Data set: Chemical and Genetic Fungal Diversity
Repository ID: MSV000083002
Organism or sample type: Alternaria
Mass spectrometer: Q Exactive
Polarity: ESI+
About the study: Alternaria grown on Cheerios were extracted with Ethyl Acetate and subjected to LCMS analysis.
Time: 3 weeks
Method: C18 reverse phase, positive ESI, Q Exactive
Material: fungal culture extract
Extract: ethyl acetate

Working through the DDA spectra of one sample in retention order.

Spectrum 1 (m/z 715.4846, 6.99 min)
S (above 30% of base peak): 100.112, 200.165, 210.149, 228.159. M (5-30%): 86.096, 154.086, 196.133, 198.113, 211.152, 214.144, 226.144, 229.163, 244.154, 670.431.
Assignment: C36H67N4O10+; most likely C36H63N3O10 as [M+NH4]+. No structure assigned. Class: Peptidomimetics. Confidence 0.98.
Peak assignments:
  244.154 C12H22NO4+
  228.159 C12H22NO3+
  226.144 C12H20NO3+
  214.144 C11H20NO3+
  210.149 C12H20NO2+
  200.165 C11H22NO2+
  198.113 C10H16NO3+
  196.133 C11H18NO2+
  154.086 C8H12NO2+
  100.112 C6H14N+
  86.096 C5H12N+

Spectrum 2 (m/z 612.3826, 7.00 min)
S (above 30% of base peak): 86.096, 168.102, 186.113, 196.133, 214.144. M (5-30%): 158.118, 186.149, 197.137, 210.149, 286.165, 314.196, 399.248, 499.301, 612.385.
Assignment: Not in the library, but it fragments like Enniatin B (CC(C)C1OC(=O)C(C(C)C)N(C)C(=O)C(C(C)C)OC(=O)C(C(C)C)N(C)C(=O)C(C(C)C)OC(=O)C(C(C)C)N(C)C1=O) offset by -28.0313 = -C2H4. 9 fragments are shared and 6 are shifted. So [M+H]+ of C31H53N3O9. The formula is firmer than the structure.
Peak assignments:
  612.385 C31H54N3O9+ (precursor)
  499.301 C25H43N2O8+
  399.248 C20H35N2O6+
  314.196 C16H28NO5+
  286.165 C14H24NO5+
  214.144 C11H20NO3+
  196.133 C11H18NO2+
  186.149 C10H20NO2+
  186.113 C9H16NO3+
  168.102 C9H14NO2+
  158.118 C8H16NO2+
  86.096 C5H12N+

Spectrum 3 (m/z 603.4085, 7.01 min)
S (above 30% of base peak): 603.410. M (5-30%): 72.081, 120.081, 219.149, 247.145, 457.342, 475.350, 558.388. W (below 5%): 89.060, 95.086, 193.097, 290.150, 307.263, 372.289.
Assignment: C31H56N4NaO6+; most likely C31H56N4O6 as [M+Na]+. No structure assigned. Confidence 0.95.
Peak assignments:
  603.410 C31H56N4NaO6+ (precursor)
  558.388 C30H53N3NaO5+ loss of CH3NO
  372.289 C24H38NO2+
  307.263 C20H35O2+
  290.150 C15H20N3O3+
  247.145 C14H19N2O2+
  219.149 C13H19N2O+
  193.097 C10H13N2O2+
  120.081 C8H10N+
  95.086 C7H11+
  72.081 C4H10N+

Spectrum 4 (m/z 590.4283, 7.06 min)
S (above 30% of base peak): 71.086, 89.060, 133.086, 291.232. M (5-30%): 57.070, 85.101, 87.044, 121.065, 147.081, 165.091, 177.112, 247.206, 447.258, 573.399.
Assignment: Ion formula C31H60NO9+; adduct and structure open. Class: Phenol ethers. Confidence 1.00.
Peak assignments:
  573.399 C31H57O9+ loss of NH3
  447.258 C22H39O9+
  291.232 C19H31O2+
  247.206 C17H27O+
  165.091 C10H13O2+
  147.081 C10H11O+
  121.065 C8H9O+
  87.044 C4H7O2+
  85.101 C6H13+
  71.086 C5H11+
  57.070 C4H9+

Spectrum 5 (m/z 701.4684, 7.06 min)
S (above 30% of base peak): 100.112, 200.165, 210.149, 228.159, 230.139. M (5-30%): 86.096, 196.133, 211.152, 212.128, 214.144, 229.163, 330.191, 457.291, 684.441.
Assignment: Level 3: related to the [M+NH4]+ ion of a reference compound, CCC(C)C1C(=O)OC(C(C)C)C(=O)N(C)C(C(C)C)C(=O)OC(C(C)C)C(=O)N(C)C(C(C)C)C(=O)OC(CC(C)C)C(=O)N1C, with +O (+15.9949 Da). 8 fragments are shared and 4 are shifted. So [M+NH4]+ of C35H61N3O10. The formula is firmer than the structure.
Peak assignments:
  684.441 C35H62N3O10+ loss of NH3
  457.291 C23H41N2O7+
  230.139 C11H20NO4+
  228.159 C12H22NO3+
  214.144 C11H20NO3+
  212.128 C11H18NO3+
  210.149 C12H20NO2+
  200.165 C11H22NO2+
  196.133 C11H18NO2+
  100.112 C6H14N+
  86.096 C5H12N+

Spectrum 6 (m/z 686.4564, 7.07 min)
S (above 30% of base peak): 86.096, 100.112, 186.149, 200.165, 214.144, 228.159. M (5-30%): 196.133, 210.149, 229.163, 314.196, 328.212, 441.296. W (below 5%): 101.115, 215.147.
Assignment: C35H64N3O10+; most likely C35H63N3O10 as [M+H]+. No structure assigned. Class: Peptidomimetics. Confidence 0.94.
Peak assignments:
  441.296 C23H41N2O6+
  328.212 C17H30NO5+
  314.196 C16H28NO5+
  228.159 C12H22NO3+
  214.144 C11H20NO3+
  210.149 C12H20NO2+
  200.165 C11H22NO2+
  196.133 C11H18NO2+
  186.149 C10H20NO2+
  100.112 C6H14N+
  86.096 C5H12N+

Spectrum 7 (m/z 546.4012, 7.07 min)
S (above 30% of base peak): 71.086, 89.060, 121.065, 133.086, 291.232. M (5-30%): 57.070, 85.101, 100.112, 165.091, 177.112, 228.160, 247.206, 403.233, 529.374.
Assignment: Ion formula C29H56NO8+; adduct and structure open. Class: Benzene and substituted derivatives. Confidence 1.00.
Peak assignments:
  529.374 C29H53O8+ loss of NH3
  403.233 C20H35O8+
  291.232 C19H31O2+
  247.206 C17H27O+
  228.160 C12H22NO3+
  165.091 C10H13O2+
  121.065 C8H9O+
  85.101 C6H13+
  71.086 C5H11+
  57.070 C4H9+

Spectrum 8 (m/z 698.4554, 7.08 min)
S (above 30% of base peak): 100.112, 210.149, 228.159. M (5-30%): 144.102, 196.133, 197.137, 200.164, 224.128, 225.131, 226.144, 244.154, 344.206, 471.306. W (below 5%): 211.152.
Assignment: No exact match. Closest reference: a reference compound, CCC(C)C1C(=O)OC(C(C)C)C(=O)N(C)C(C(C)C)C(=O)OC(C(C)C)C(=O)N(C)C(C(C)C)C(=O)OC(CC(C)C)C(=O)N1C ([M+H]+ 668.4481), shifted by +30.0106 (+CH2O). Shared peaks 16, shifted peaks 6. Formula C36H63N3O10, [M+H]+. The formula is firmer than the structure.
Peak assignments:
  471.306 C24H43N2O7+
  344.206 C17H30NO6+
  244.154 C12H22NO4+
  228.159 C12H22NO3+
  226.144 C12H20NO3+
  210.149 C12H20NO2+
  200.164 C11H22NO2+
  196.133 C11H18NO2+
  100.112 C6H14N+

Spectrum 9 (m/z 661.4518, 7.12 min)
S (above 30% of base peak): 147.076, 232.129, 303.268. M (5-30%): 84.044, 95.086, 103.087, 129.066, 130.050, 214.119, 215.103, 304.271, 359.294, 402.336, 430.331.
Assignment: C36H61N4O7+; most likely C36H60N4O7 as [M+H]+. No structure assigned. Class: Peptidomimetics. Confidence 0.93.
Peak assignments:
  430.331 C27H44NO3+
  402.336 C26H44NO2+
  359.294 C24H39O2+
  303.268 C21H35O+
  232.129 C9H18N3O4+
  215.103 C9H15N2O4+
  214.119 C9H16N3O3+
  147.076 C5H11N2O3+
  130.050 C5H8NO3+
  129.066 C5H9N2O2+
  103.087 C4H11N2O+
  95.086 C7H11+
  84.044 C4H6NO+
Possible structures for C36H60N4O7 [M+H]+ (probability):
  CCCCCCC(C)CCC=C(C)C=CC(=O)C(C)CCC1OC(=O)C(CCC(N)=O)NC(=O)C(C)CNC(=O)C(C)NC(=O)C1C (in silico): 0.13
  C=C1NC(=O)C(C)C(CCC(C)C(=O)C=CC(C)CCC(C)CCCCCCC)OC(=O)C(CCC(N)=O)NC(=O)C(C)CNC1=O (in silico): 0.03
  other: 0.84

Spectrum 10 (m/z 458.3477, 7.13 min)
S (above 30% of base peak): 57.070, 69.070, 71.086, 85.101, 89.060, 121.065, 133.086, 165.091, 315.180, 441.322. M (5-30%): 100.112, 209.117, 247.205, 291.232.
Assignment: Ion formula C25H48NO6+; adduct and structure open. Class: Benzene and substituted derivatives. Confidence 1.00.
Peak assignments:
  441.322 C25H45O6+ loss of NH3
  315.180 C16H27O6+
  247.205 C17H27O+
  209.117 C12H17O3+
  165.091 C10H13O2+
  121.065 C8H9O+
  85.101 C6H13+
  71.086 C5H11+
  69.070 C5H9+
  57.070 C4H9+

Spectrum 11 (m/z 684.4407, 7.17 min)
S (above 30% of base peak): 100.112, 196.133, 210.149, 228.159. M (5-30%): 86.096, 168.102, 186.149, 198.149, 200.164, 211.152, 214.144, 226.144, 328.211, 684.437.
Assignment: C35H62N3O10+; most likely C35H61N3O10 as [M+H]+. No structure assigned. Confidence 0.94.
Peak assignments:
  684.437 C35H62N3O10+ (precursor)
  328.211 C17H30NO5+
  228.159 C12H22NO3+
  226.144 C12H20NO3+
  214.144 C11H20NO3+
  210.149 C12H20NO2+
  200.164 C11H22NO2+
  198.149 C11H20NO2+
  196.133 C11H18NO2+
  186.149 C10H20NO2+
  168.102 C9H14NO2+
  100.112 C6H14N+
  86.096 C5H12N+

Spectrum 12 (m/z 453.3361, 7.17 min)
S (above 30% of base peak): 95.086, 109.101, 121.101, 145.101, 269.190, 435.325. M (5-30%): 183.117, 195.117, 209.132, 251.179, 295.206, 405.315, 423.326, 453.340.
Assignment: Ion formula C30H45O3+; adduct and structure open. Confidence 0.99.
Peak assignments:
  453.340 C30H45O3+ (precursor)
  435.325 C30H43O2+ loss of H2O
  423.326 C29H43O2+ loss of CH2O
  405.315 C29H41O+ loss of CH4O2
  295.206 C21H27O+
  269.190 C19H25O+
  251.179 C19H23+
  209.132 C16H17+
  195.117 C15H15+
  183.117 C14H15+
  145.101 C11H13+
  121.101 C9H13+
  109.101 C8H13+
  95.086 C7H11+

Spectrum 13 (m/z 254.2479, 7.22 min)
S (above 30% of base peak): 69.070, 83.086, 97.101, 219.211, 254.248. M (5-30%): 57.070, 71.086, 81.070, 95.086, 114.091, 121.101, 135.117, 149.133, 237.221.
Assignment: Ion formula C16H32NO+; adduct and structure open. Confidence 1.00.
Peak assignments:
  254.248 C16H32NO+ (precursor)
  237.221 C16H29O+ loss of NH3
  219.211 C16H27+ loss of H2O + NH3
  135.117 C10H15+
  121.101 C9H13+
  114.091 C6H12NO+
  97.101 C7H13+
  95.086 C7H11+
  83.086 C6H11+
  81.070 C6H9+
  71.086 C5H11+
  69.070 C5H9+
  57.070 C4H9+

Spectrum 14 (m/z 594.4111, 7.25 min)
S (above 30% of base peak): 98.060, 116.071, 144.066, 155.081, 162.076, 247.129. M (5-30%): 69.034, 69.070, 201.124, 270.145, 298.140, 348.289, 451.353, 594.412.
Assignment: C32H56N3O7+; most likely C32H55N3O7 as [M+H]+. No structure assigned. Confidence 0.90.
Peak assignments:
  594.412 C32H56N3O7+ (precursor)
  451.353 C26H47N2O4+
  348.289 C22H38NO2+
  298.140 C13H20N3O5+
  270.145 C12H20N3O4+
  247.129 C10H19N2O5+
  201.124 C9H17N2O3+
  162.076 C6H12NO4+
  155.081 C7H11N2O2+
  144.066 C6H10NO3+
  116.071 C5H10NO2+
  98.060 C5H8NO+
  69.070 C5H9+
  69.034 C4H5O+

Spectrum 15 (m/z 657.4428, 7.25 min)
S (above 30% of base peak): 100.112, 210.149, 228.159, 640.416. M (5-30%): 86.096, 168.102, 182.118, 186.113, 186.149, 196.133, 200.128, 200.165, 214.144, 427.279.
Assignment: C33H61N4O9+; most likely C33H57N3O9 as [M+NH4]+. No structure assigned. Class: Peptidomimetics. Confidence 0.98.
Peak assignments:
  640.416 C33H58N3O9+ loss of NH3
  427.279 C22H39N2O6+
  228.159 C12H22NO3+
  214.144 C11H20NO3+
  210.149 C12H20NO2+
  200.165 C11H22NO2+
  200.128 C10H18NO3+
  196.133 C11H18NO2+
  186.149 C10H20NO2+
  186.113 C9H16NO3+
  182.118 C10H16NO2+
  168.102 C9H14NO2+
  100.112 C6H14N+
  86.096 C5H12N+
Possible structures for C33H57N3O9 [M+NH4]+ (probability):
  Enniatin B, CC(C)C1OC(=O)C(C(C)C)N(C)C(=O)C(C(C)C)OC(=O)C(C(C)C)N(C)C(=O)C(C(C)C)OC(=O)C(C(C)C)N(C)C1=O: 0.13
  CCC(C)C1C(=O)OC(C(C)C)C(=O)N(C)C(C(C)C)C(=O)OC(C(C)C)C(=O)N(C)C(CC)C(=O)OC(C(C)C)C(=O)N1C (in silico): 0.04
  CCC(C)C1C(=O)OC(C(C)C)C(=O)N(C)C(C(C)CC)C(=O)OC(C(C)C)C(=O)N(C)C(C)C(=O)OC(C(C)C)C(=O)N1C: 0.04
  other: 0.79

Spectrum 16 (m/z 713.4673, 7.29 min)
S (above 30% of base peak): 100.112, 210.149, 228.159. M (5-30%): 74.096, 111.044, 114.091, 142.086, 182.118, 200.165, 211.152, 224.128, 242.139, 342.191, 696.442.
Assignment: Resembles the [M+NH4]+ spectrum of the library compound (CCC(C)C1C(=O)OC(C(C)C)C(=O)N(C)C(C(C)C)C(=O)OC(C(C)C)C(=O)N(C)C(C(C)C)C(=O)OC(CC(C)C)C(=O)N1C, m/z 685.4746); the precursor differs by +CO. (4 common, 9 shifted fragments) Likely C36H61N3O10, observed as [M+NH4]+. The link is tentative.
Peak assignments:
  696.442 C36H62N3O10+ loss of NH3
  242.139 C12H20NO4+
  228.159 C12H22NO3+
  224.128 C12H18NO3+
  210.149 C12H20NO2+
  200.165 C11H22NO2+
  114.091 C6H12NO+
  111.044 C6H7O2+
  100.112 C6H14N+

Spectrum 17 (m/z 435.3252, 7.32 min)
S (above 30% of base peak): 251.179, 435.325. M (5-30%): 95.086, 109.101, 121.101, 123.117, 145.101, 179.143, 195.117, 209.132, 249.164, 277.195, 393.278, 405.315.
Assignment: Ion formula C30H43O2+; adduct and structure open. Confidence 0.98.
Peak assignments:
  435.325 C30H43O2+ (precursor)
  405.315 C29H41O+ loss of CH2O
  393.278 C27H37O2+ loss of C3H6
  277.195 C21H25+
  251.179 C19H23+
  249.164 C19H21+
  209.132 C16H17+
  195.117 C15H15+
  179.143 C12H19O+
  145.101 C11H13+
  123.117 C9H15+
  121.101 C9H13+
  109.101 C8H13+
  95.086 C7H11+

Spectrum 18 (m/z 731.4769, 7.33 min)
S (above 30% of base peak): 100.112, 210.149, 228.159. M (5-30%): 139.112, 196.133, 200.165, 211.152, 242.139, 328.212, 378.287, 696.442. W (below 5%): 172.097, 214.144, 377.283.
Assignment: C36H67N4O11+; most likely C36H63N3O11 as [M+NH4]+. No structure assigned. Class: Peptidomimetics. Confidence 0.96.
Peak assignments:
  696.442 C36H62N3O10+ loss of H2O + NH3
  377.283 C27H37O+
  328.212 C17H30NO5+
  242.139 C12H20NO4+
  228.159 C12H22NO3+
  214.144 C11H20NO3+
  210.149 C12H20NO2+
  200.165 C11H22NO2+
  196.133 C11H18NO2+
  172.097 C8H14NO3+
  139.112 C9H15O+
  100.112 C6H14N+

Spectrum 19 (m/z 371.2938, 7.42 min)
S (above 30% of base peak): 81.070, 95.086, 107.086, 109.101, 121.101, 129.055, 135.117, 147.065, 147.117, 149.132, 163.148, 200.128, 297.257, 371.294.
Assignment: Ion formula C25H39O2+; adduct and structure open. Class: Prenol lipids. Confidence 0.99.
Peak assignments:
  371.294 C25H39O2+ (precursor)
  297.257 C22H33+ loss of C3H6O2
  163.148 C12H19+
  149.132 C11H17+
  147.117 C11H15+
  135.117 C10H15+
  121.101 C9H13+
  109.101 C8H13+
  107.086 C8H11+
  95.086 C7H11+
  81.070 C6H9+

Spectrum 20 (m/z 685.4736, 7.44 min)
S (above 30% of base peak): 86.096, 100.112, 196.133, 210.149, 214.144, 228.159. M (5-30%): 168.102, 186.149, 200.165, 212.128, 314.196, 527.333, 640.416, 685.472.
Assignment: Ion formula C35H65N4O9+; adduct and structure open. Class: Peptidomimetics. Confidence 0.99.
Peak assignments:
  685.472 C35H65N4O9+ (precursor)
  640.416 C33H58N3O9+ loss of C2H7N
  527.333 C27H47N2O8+
  314.196 C16H28NO5+
  228.159 C12H22NO3+
  214.144 C11H20NO3+
  212.128 C11H18NO3+
  210.149 C12H20NO2+
  200.165 C11H22NO2+
  196.133 C11H18NO2+
  186.149 C10H20NO2+
  168.102 C9H14NO2+
  100.112 C6H14N+
  86.096 C5H12N+
